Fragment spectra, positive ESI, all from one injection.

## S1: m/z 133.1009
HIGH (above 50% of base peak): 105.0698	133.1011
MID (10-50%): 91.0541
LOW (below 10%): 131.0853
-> The ion is C10H13+. Confidence 1.00. Retention 297 s.
Assigned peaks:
- 91.0541 C7H7+
- 105.0698 C8H9+
- 133.1011 C10H13+ precursor

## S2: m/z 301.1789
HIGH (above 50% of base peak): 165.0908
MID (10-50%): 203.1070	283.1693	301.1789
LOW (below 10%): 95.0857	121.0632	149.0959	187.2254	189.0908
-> The ion is C19H25O3+. This ion alone may not settle the call. Confidence 0.93. Retention 297 s.
Assigned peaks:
- 95.0857 C7H11+
- 149.0959 C10H13O+
- 165.0908 C10H13O2+
- 189.0908 C12H13O2+
- 203.1070 C13H15O2+
- 283.1693 C19H23O2+
- 301.1789 C19H25O3+ precursor

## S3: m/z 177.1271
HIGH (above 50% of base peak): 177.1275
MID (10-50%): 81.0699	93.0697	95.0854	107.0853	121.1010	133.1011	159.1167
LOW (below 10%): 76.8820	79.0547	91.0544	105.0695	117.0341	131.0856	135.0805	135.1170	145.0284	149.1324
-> The ion is C12H17O+. Confidence 1.00. Retention 297 s.
Assigned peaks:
- 79.0547 C6H7+
- 81.0699 C6H9+
- 91.0544 C7H7+
- 93.0697 C7H9+
- 95.0854 C7H11+
- 105.0695 C8H9+
- 107.0853 C8H11+
- 121.1010 C9H13+
- 131.0856 C10H11+
- 133.1011 C10H13+
- 135.0805 C9H11O+
- 135.1170 C10H15+
- 149.1324 C11H17+
- 159.1167 C12H15+
- 177.1275 C12H17O+ precursor

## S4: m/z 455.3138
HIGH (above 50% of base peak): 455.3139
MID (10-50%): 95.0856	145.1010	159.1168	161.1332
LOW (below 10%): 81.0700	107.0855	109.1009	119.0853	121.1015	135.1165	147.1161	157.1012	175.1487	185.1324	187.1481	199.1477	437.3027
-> Ion formula probably C29H43O4+. This ion alone may not settle the call. Confidence 0.68. Retention 298 s.
Assigned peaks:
- 81.0700 C6H9+
- 95.0856 C7H11+
- 107.0855 C8H11+
- 109.1009 C8H13+
- 119.0853 C9H11+
- 121.1015 C9H13+
- 135.1165 C10H15+
- 145.1010 C11H13+
- 147.1161 C11H15+
- 157.1012 C12H13+
- 159.1168 C12H15+
- 161.1332 C12H17+
- 175.1487 C13H19+
- 185.1324 C14H17+
- 187.1481 C14H19+
- 199.1477 C15H19+
- 455.3139 C29H43O4+ precursor

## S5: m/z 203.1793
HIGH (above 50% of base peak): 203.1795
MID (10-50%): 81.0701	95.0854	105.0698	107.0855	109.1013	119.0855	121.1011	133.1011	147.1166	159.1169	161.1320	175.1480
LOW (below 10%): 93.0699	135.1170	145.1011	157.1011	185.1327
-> The ion is C15H23+. Confidence 1.00. Retention 301 s.
Assigned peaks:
- 81.0701 C6H9+
- 93.0699 C7H9+
- 95.0854 C7H11+
- 105.0698 C8H9+
- 107.0855 C8H11+
- 109.1013 C8H13+
- 119.0855 C9H11+
- 121.1011 C9H13+
- 133.1011 C10H13+
- 135.1170 C10H15+
- 145.1011 C11H13+
- 147.1166 C11H15+
- 159.1169 C12H15+
- 161.1320 C12H17+
- 175.1480 C13H19+
- 203.1795 C15H23+ precursor

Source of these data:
Species: Mus musculus
Instrument: Q Exactive
Preparation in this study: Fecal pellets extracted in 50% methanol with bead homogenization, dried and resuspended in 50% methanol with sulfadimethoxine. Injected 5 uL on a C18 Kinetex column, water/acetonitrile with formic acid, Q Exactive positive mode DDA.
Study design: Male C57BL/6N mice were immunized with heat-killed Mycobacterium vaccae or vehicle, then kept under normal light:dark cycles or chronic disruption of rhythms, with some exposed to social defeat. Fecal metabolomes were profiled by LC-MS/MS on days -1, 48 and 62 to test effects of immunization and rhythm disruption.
Run details: setting: chronic disruption of rhythms; material: feces; strain: C57BL/6N; latitude and longitude as deposited: 40.10 N, 107.25 W; social defeat: SD; time: day -1; treatment: heat-killed Mycobacterium vaccae immunization (vs vehicle); method: C18 reverse phase, positive mode, Q Exactive
Dataset: ONR Primary - Stool
Keywords: GNPS, stool, sleep, metabolomics
Repository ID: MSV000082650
